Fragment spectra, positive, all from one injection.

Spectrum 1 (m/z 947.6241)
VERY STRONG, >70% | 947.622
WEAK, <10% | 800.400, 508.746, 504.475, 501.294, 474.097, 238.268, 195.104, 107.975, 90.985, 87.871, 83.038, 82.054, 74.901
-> Unknown. RT 695 s.

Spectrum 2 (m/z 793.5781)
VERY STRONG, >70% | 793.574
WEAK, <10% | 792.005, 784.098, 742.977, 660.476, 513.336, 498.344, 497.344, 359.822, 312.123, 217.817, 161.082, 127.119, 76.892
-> Unknown. RT 771 s.

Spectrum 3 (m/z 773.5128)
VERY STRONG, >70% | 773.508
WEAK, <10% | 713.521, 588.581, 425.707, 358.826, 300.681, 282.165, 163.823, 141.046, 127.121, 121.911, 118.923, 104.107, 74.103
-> Unassigned. RT 717 s.

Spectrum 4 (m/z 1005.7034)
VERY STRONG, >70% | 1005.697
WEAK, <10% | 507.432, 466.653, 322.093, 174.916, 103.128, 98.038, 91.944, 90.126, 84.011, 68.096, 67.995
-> Unassigned. RT 739 s.

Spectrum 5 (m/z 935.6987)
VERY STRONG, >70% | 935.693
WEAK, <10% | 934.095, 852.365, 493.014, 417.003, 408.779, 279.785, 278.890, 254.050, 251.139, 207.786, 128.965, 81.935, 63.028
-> No annotation. RT 767 s.

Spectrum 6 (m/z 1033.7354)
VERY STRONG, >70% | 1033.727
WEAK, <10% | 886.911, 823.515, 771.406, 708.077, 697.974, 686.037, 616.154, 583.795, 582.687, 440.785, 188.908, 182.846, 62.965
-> No confident match or formula. RT 787 s.

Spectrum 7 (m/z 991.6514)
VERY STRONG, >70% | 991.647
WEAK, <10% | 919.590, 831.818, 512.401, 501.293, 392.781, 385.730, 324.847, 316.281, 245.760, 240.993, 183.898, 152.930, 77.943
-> Unknown. RT 693 s.

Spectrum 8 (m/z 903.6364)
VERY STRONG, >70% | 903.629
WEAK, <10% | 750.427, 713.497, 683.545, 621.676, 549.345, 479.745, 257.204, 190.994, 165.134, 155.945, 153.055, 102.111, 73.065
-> No annotation. RT 725 s.

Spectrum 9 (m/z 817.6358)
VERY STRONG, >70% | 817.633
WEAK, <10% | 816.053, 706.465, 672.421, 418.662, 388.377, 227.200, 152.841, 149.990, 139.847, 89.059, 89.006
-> No annotation. RT 833 s.

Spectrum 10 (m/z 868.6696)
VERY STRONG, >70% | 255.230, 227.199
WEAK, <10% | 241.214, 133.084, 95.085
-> C46H94NO13+; most likely C46H90O13 as [M+NH4]+. No structure assigned. Estimated probability 0.93. RT 748 s.
Peak assignments: m/z 227.199 C14H27O2+ | m/z 255.230 C16H31O2+
Possible structures for C46H90O13 [M+NH4]+ (probability): CCCCCCCCCCCCCC(=O)OCCOCCOCCOCCOCCOCCOCCOCCOCCOCCOC(=O)CCCCCCCCCCC (in silico), p=0.22 | something else, p=0.78

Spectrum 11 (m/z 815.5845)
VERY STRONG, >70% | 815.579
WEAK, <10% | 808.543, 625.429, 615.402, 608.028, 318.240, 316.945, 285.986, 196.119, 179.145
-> Unknown. RT 730 s.

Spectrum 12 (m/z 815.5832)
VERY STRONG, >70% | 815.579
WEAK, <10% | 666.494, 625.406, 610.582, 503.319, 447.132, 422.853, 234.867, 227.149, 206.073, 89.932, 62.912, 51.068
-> No annotation. RT 729 s.

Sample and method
Source given for the study: environmental samples
MS platform: LTQ Orbitrap Elite
Study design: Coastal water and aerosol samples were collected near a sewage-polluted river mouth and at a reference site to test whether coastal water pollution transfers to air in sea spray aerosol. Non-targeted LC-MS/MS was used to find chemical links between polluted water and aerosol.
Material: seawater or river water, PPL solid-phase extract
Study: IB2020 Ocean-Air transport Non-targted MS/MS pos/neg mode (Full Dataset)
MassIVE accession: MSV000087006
